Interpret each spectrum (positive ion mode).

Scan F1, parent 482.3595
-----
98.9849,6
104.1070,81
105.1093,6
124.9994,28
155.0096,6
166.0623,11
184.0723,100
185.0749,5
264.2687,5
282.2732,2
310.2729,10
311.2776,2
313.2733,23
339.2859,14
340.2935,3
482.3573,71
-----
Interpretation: Tentative: LPC O-16:0 (C24H52NO6P, [M+H]+). Branching and the place of the chain on the backbone are not determined. Class: ether lysophosphatidylcholine. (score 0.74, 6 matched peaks). RT = 8.8 min.
Peak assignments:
- m/z 98.9849 H4O4P+
- m/z 104.1070 C5H14NO+
- m/z 124.9994 C2H6O4P+
- m/z 166.0623 C5H13NO3P+
- m/z 184.0723 C5H15NO4P+
- m/z 482.3573 C24H53NO6P+ (precursor)

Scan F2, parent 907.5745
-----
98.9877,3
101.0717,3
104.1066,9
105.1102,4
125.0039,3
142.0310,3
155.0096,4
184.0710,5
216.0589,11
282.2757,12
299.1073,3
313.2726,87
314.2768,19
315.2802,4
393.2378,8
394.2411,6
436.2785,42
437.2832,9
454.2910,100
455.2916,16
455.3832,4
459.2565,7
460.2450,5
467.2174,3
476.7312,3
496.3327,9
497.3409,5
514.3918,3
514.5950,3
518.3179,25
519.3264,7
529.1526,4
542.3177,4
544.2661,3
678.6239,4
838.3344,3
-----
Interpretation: Composition C42H89N2O14P2+; not identified further. Class: Glycerophospholipids. RT = 8.6 min.
Peak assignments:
- m/z 104.1066 C5H14NO+
- m/z 313.2726 C19H37O3+
- m/z 436.2785 C21H43NO6P+
- m/z 529.1526 C15H35N2O14P2+

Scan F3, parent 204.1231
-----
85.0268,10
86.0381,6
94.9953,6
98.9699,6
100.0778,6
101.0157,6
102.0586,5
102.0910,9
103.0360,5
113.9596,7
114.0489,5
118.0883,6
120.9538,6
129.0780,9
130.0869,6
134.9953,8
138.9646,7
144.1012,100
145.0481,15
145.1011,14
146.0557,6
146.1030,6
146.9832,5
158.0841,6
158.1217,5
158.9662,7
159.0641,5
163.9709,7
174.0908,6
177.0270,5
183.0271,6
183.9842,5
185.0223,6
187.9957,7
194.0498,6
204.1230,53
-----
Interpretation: Composition C9H18NO4+; not identified further. Class: Carboxylic acids and derivatives. RT = 0.3 min.
Peak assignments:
- m/z 102.0910 C5H12NO+
- m/z 130.0869 C6H12NO2+ (loss of C3H6O2)
- m/z 144.1012 C7H14NO2+ (loss of C2H4O2)
- m/z 145.0481 C6H9O4+ (loss of C3H9N)
- m/z 159.0641 C7H11O4+ (loss of C2H7N)
- m/z 204.1230 C9H18NO4+ (precursor)

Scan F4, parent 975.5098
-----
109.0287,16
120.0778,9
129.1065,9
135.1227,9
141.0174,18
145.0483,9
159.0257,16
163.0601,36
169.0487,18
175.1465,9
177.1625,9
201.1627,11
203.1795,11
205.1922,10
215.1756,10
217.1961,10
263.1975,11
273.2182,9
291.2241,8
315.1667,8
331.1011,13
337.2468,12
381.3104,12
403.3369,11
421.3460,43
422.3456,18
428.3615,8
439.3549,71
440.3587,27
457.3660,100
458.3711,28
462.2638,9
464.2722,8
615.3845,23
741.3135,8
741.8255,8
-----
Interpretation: Likely formula C48H78O20 ([M+H]+, ion C48H79O20+). RT = 6.4 min.
Peak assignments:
- m/z 109.0287 C6H5O2+
- m/z 141.0174 C6H5O4+
- m/z 145.0483 C6H9O4+
- m/z 163.0601 C6H11O5+
- m/z 169.0487 C8H9O4+
- m/z 175.1465 C13H19+
- m/z 177.1625 C13H21+
- m/z 201.1627 C15H21+
- m/z 203.1795 C15H23+
- m/z 331.1011 C14H19O9+
- m/z 403.3369 C30H43+
- m/z 421.3460 C30H45O+
- m/z 439.3549 C30H47O2+
- m/z 457.3660 C30H49O3+
- m/z 615.3845 C36H55O8+
- m/z 741.3135 C32H53O19+

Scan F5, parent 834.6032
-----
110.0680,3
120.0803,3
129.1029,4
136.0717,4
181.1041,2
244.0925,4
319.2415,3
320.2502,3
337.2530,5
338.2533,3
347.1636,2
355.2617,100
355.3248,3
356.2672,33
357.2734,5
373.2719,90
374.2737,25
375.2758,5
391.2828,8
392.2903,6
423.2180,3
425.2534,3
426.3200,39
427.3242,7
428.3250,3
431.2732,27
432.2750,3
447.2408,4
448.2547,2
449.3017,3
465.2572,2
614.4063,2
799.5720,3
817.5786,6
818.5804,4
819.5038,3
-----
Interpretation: Composition C48H84NO10+; not identified further. Class: Steroids and steroid derivatives. RT = 6.9 min.
Peak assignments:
- m/z 337.2530 C24H33O+
- m/z 355.2617 C24H35O2+
- m/z 373.2719 C24H37O3+
- m/z 391.2828 C24H39O4+
- m/z 426.3200 C24H44NO5+
- m/z 431.2732 C33H35+
- m/z 817.5786 C48H81O10+ (loss of NH3)
- m/z 818.5804 C47H80NO10+ (loss of CH4)

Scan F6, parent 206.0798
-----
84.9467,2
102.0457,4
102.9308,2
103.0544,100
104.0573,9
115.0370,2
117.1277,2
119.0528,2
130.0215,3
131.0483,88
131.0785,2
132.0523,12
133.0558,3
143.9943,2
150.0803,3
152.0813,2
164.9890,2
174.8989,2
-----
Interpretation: Putatively N-Cinnamoylglycine (C11H11NO3, [M+H]+): OC(C=Cc1ccccc1)=NCC(=O)O. Compound class: Organic acids and derivatives > Carboxylic acids and derivatives. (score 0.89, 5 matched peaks). RT = 3.9 min.
Peak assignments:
- m/z 103.0544 C8H7+
- m/z 131.0483 C9H7O+ (loss of C2H5NO2)

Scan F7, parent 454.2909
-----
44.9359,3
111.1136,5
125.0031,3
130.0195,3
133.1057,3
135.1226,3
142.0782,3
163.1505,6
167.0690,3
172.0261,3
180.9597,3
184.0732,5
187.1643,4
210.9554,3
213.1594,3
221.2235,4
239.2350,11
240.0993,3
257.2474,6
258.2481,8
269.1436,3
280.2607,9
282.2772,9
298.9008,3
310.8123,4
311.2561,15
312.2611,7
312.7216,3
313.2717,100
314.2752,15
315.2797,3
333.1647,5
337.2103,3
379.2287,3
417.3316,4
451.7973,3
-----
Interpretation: Composition C21H45NO7P+; not identified further. Class: Glycerophospholipids. RT = 8.5 min.
Peak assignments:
- m/z 184.0732 C5H15NO4P+
- m/z 239.2350 C16H31O+
- m/z 257.2474 C16H33O2+
- m/z 280.2607 C18H34NO+
- m/z 282.2772 C18H36NO+
- m/z 311.2561 C19H35O3+
- m/z 313.2717 C19H37O3+

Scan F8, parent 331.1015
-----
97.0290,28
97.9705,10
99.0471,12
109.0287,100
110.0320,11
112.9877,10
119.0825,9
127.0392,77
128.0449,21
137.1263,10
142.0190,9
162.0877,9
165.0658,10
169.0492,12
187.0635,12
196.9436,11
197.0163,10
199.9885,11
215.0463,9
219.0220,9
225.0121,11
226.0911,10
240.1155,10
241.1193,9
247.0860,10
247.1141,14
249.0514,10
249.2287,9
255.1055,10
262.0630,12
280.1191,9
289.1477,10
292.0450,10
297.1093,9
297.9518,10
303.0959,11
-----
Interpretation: Composition C14H19O9+; not identified further. RT = 6.4 min.
Peak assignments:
- m/z 97.0290 C5H5O2+
- m/z 109.0287 C6H5O2+
- m/z 112.9877 C4HO4+
- m/z 127.0392 C6H7O3+
- m/z 169.0492 C8H9O4+

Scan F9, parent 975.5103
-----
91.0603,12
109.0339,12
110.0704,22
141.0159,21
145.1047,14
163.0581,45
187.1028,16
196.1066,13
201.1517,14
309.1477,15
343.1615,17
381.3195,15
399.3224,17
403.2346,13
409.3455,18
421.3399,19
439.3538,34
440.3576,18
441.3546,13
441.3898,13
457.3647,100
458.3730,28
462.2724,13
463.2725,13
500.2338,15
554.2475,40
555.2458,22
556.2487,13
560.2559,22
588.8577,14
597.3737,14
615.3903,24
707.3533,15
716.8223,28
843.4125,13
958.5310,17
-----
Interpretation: Composition C48H79O20+; not identified further. RT = 5.9 min.
Peak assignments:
- m/z 309.1477 C20H21O3+
- m/z 399.3224 C27H43O2+
- m/z 409.3455 C29H45O+
- m/z 439.3538 C30H47O2+
- m/z 441.3546 C26H49O5+
- m/z 441.3898 C27H53O4+
- m/z 457.3647 C30H49O3+
- m/z 458.3730 C30H50O3+•
- m/z 462.2724 C30H38O4+•
- m/z 500.2338 C35H32O3+•
- m/z 556.2487 C27H40O12+•
- m/z 560.2559 C30H40O10+•
- m/z 597.3737 C36H53O7+
- m/z 843.4125 C45H63O15+

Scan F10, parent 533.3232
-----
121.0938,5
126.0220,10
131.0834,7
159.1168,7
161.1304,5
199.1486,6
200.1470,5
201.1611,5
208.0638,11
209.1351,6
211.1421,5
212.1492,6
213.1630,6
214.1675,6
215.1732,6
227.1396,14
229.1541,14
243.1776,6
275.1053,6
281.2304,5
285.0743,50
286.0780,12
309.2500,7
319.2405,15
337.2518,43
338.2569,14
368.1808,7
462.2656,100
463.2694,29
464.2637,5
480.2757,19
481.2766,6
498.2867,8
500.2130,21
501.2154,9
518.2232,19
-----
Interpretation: [M+NH4]+ of C26H45NO7S: Taurocholic acid, CC(CCC(=O)NCCS(=O)(=O)O)C1CCC2C3C(O)CC4CC(O)CCC4(C)C3CC(O)C12C, or an isomer much like it. Class: Steroids and steroid derivatives. RT = 5.8 min.
Peak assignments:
- m/z 126.0220 C2H8NO3S+
- m/z 159.1168 C12H15+
- m/z 199.1486 C15H19+
- m/z 200.1470 C11H22NS+
- m/z 208.0638 C7H14NO4S+
- m/z 209.1351 C13H21S+
- m/z 211.1421 C11H19N2O2+
- m/z 213.1630 C16H21+
- m/z 215.1732 C11H23N2O2+
- m/z 227.1396 C11H19N2O3+
- m/z 229.1541 C11H21N2O3+
- m/z 243.1776 C14H27OS+
- m/z 281.2304 C18H33S+
- m/z 462.2656 C26H40NO4S+ (loss of H9NO3)
- m/z 464.2637 C22H42NO7S+ (loss of C4H7N)
- m/z 480.2757 C26H42NO5S+ (loss of 2 H2O + NH3)
- m/z 498.2867 C26H44NO6S+ (loss of H2O + NH3)
Ranked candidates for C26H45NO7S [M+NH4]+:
- Taurocholic acid, CC(CCC(=O)NCCS(=O)(=O)O)C1CCC2C3C(O)CC4CC(O)CCC4(C)C3CC(O)C12C: 48%
- CC(CCC(=O)NCCS(=O)(=O)O)C1CCC2C3(O)CCC4CC(O)CCC4(C)C3CC(O)C12C: 13%
- CC1CC(O)CC2CC(O)C3C(CC(O)C4(C)C(C(C)CCC(=O)NCCS(=O)(=O)O)CCC34)C12: 5%
- CC(CCC(=O)NCCS(=O)(=O)O)C1CCC2C3C(O)CC4CC(O)CCC4(C)C3(O)CCC12C: 4%
- something else: 30%

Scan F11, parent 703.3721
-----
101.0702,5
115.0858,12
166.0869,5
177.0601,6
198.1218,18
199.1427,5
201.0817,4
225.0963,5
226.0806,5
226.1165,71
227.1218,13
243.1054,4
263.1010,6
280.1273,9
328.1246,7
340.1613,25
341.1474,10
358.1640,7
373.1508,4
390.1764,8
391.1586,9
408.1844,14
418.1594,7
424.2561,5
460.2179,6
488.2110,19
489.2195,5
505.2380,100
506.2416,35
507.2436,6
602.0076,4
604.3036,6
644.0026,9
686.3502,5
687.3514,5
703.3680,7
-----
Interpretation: Likely formula C33H50N8O9 ([M+H]+, ion C33H51N8O9+). Class: Carboxylic acids and derivatives. RT = 3.4 min.
Peak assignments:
- m/z 101.0702 C4H9N2O+
- m/z 115.0858 C5H11N2O+
- m/z 166.0869 C9H12NO2+
- m/z 199.1427 C10H19N2O2+
- m/z 226.0806 C9H12N3O4+
- m/z 280.1273 C13H18N3O4+
- m/z 328.1246 C12H18N5O6+
- m/z 418.1594 C20H24N3O7+
- m/z 460.2179 C22H30N5O6+
- m/z 604.3036 C28H42N7O8+ (loss of C5H9NO)
- m/z 686.3502 C33H48N7O9+ (loss of NH3)
- m/z 703.3680 C33H51N8O9+ (precursor)
Ranked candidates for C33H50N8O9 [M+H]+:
- CC(C)C(N)C(=O)NC(C(=O)N1CCCC1C(=O)NC(CCC(N)=O)C(=O)NC(CC(N)=O)C(=O)NC(Cc1ccccc1)C(=O)O)C(C)C (in silico): 21%
- something else: 79%

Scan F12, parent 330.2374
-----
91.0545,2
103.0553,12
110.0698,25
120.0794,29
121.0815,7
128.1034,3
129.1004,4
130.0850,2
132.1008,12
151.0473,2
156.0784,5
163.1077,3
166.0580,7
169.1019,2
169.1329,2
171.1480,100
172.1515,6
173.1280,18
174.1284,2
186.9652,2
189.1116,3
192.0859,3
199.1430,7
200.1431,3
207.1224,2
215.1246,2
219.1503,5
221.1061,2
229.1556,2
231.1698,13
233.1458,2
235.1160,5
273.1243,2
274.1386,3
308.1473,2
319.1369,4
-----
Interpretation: Likely formula C16H31N3O4 ([M+H]+, ion C16H32N3O4+). RT = 3.2 min.
Peak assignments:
- m/z 110.0698 C5H8N3+
- m/z 120.0794 C8H10N+
- m/z 132.1008 C6H14NO2+
- m/z 171.1480 C9H19N2O+
- m/z 173.1280 C8H17N2O2+
- m/z 199.1430 C10H19N2O2+
- m/z 231.1698 C11H23N2O3+ (loss of C5H9NO)

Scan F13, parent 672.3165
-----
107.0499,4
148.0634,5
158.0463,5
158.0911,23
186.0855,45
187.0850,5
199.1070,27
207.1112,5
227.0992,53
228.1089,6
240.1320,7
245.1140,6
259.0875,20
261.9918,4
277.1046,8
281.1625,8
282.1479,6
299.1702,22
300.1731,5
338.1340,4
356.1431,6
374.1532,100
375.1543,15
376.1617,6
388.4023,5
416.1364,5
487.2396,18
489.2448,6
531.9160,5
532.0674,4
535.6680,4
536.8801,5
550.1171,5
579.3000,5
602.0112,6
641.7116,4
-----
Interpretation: Likely formula C28H45N7O12 ([M+H]+, ion C28H46N7O12+). Class: Polypeptides. RT = 2.7 min.
Peak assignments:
- m/z 107.0499 C7H7O+
- m/z 158.0463 C7H4N5+
- m/z 158.0911 C6H12N3O2+
- m/z 187.0850 C11H11N2O+
- m/z 199.1070 C9H15N2O3+
- m/z 207.1112 C11H15N2O2+
- m/z 228.1089 C8H14N5O3+
- m/z 282.1479 C18H20NO2+
- m/z 416.1364 C10H22N7O11+

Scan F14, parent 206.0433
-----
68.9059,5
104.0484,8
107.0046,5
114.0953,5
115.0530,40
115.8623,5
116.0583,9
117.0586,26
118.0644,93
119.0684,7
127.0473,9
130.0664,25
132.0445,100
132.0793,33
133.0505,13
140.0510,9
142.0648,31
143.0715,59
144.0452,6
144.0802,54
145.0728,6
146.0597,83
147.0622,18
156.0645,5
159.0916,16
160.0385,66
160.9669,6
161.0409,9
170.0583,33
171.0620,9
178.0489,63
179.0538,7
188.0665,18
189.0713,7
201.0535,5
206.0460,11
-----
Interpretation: Likely formula C10H7NO4 ([M+H]+, ion C10H8NO4+). Class: Quinolines and derivatives. RT = 1.2 min.
Peak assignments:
- m/z 104.0484 C7H6N+
- m/z 115.0530 C9H7+ (loss of CHNO4)
- m/z 118.0644 C8H8N+ (loss of C2O4)
- m/z 132.0445 C8H6NO+ (loss of C2H2O3)
- m/z 160.0385 C9H6NO2+ (loss of CH2O2)
- m/z 178.0489 C9H8NO3+ (loss of CO)
- m/z 206.0460 C10H8NO4+ (precursor)
Ranked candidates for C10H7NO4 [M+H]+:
- xanthurenic acid, O=C(O)c1cc(O)c2cccc(O)c2n1: 25%
- 6-hydroxykynurenic acid, O=C(O)c1cc(=O)c2cc(O)ccc2[nH]1: 4%
- something else: 71%

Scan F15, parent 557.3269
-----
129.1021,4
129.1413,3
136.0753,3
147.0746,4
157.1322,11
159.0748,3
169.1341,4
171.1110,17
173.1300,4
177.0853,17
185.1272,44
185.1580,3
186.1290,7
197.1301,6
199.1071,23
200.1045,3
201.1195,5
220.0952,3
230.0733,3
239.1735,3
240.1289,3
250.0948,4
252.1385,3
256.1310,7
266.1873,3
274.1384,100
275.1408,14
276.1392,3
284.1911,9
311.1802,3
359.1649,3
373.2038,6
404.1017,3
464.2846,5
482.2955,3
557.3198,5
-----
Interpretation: Likely formula C25H44N6O8 ([M+H]+, ion C25H45N6O8+). Class: Polypeptides. RT = 3.2 min.
Peak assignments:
- m/z 129.1021 C6H13N2O+
- m/z 157.1322 C8H17N2O+
- m/z 185.1272 C9H17N2O2+
- m/z 199.1071 C9H15N2O3+
- m/z 274.1384 C11H20N3O5+
- m/z 284.1911 C9H26N5O5+
- m/z 373.2038 C11H29N6O8+
- m/z 464.2846 C23H38N5O5+ (loss of C2H7NO3)

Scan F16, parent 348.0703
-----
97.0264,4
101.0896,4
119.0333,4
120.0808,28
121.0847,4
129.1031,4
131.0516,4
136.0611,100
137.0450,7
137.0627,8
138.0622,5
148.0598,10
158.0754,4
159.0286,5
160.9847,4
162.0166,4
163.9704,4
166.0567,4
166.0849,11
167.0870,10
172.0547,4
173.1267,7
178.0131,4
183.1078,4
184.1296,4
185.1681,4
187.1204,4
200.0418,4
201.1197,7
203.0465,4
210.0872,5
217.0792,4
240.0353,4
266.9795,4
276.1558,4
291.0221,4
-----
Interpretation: [M+H]+ of C10H14N5O7P: adenosine 5'-monophosphate, Nc1ncnc2c1ncn2C1OC(COP(=O)(O)O)C(O)C1O, or an isomer much like it. RT = 0.5 min.
Peak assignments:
- m/z 120.0808 C8H10N+
- m/z 148.0598 C5H10NO4+
- m/z 210.0872 C9H12N3O3+
Ranked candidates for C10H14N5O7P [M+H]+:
- adenosine 5'-monophosphate, Nc1ncnc2c1ncn2C1OC(COP(=O)(O)O)C(O)C1O: 48%
- 2'-Adenylic acid, Nc1ncnc2c1ncn2C1OC(CO)C(O)C1OP(=O)(O)O: 13%
- 3'-AMP, Nc1ncnc2c1ncn2C1OC(CO)C(OP(=O)(O)O)C1O: 12%
- 7-(5-O-phosphono-ribofuranosyl)-7H-purin-2-amine, N=c1nc2ncn(C3OC(COP(=O)(O)O)C(O)C3O)c2c[nH]1: 4%
- Nc1ncnc2c1ncn2C1OC(C(O)P(=O)(O)O)C(O)C1O: 4%
- something else: 19%

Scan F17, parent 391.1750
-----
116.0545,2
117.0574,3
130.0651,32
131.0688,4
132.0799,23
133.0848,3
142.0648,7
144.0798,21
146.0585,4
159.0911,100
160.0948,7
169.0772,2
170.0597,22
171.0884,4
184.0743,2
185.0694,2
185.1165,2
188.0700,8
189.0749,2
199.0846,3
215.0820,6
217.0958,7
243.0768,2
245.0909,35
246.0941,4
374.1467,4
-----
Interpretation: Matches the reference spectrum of H-trp-trp-oh. Formula C22H22N4O3, ion [M+H]+, structure NC(Cc1c[nH]c2ccccc12)C(=O)NC(Cc1c[nH]c2ccccc12)C(=O)O. Class: Organic acids and derivatives > Carboxylic acids and derivatives. RT = 4.4 min.
Peak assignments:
- m/z 130.0651 C9H8N+ indolylmethyl (quinolinium)
- m/z 132.0799 C9H10N+
- m/z 142.0648 C10H8N+
- m/z 144.0798 C10H10N+
- m/z 159.0911 C10H11N2+ tryptophan immonium
- m/z 170.0597 C11H8NO+
- m/z 184.0743 C12H10NO+
- m/z 185.0694 C11H9N2O+
- m/z 185.1165 C10H17O3+
- m/z 188.0700 C11H10NO2+
- m/z 199.0846 C12H11N2O+
- m/z 215.0820 C12H11N2O2+
- m/z 217.0958 C12H13N2O2+
- m/z 243.0768 C13H11N2O3+
- m/z 245.0909 C13H13N2O3+
- m/z 374.1467 C22H20N3O3+ (loss of NH3)

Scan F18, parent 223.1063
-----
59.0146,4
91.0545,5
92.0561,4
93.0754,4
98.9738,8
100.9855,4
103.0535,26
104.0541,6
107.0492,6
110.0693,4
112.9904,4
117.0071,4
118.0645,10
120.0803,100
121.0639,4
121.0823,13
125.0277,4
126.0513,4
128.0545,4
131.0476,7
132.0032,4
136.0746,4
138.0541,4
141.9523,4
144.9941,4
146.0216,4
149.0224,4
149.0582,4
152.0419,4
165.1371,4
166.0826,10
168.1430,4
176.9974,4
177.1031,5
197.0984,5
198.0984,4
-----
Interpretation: Likely formula C11H14N2O3 ([M+H]+, ion C11H15N2O3+). Class: Carboxylic acids and derivatives. RT = 1.0 min.
Peak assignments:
- m/z 91.0545 C7H7+
- m/z 103.0535 C8H7+
- m/z 107.0492 C7H7O+
- m/z 118.0645 C8H8N+
- m/z 120.0803 C8H10N+
- m/z 131.0476 C9H7O+ (loss of C2H8N2O2)
- m/z 138.0541 C7H8NO2+ (loss of C4H7NO)
- m/z 149.0224 C8H5O3+ (loss of C3H10N2)
Ranked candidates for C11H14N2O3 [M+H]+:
- Glycyl-phenylalanine, NCC(=O)NC(Cc1ccccc1)C(=O)O: 38%
- 2-(methylcarbamoylamino)-3-phenylpropanoic acid, CNC(=O)NC(Cc1ccccc1)C(=O)O: 3%
- something else: 59%

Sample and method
Source: Mus musculus
Acquired on: maXis
Preparation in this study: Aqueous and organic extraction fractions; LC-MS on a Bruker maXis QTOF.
Sample: extract: aqueous
Project: Mouse dataset
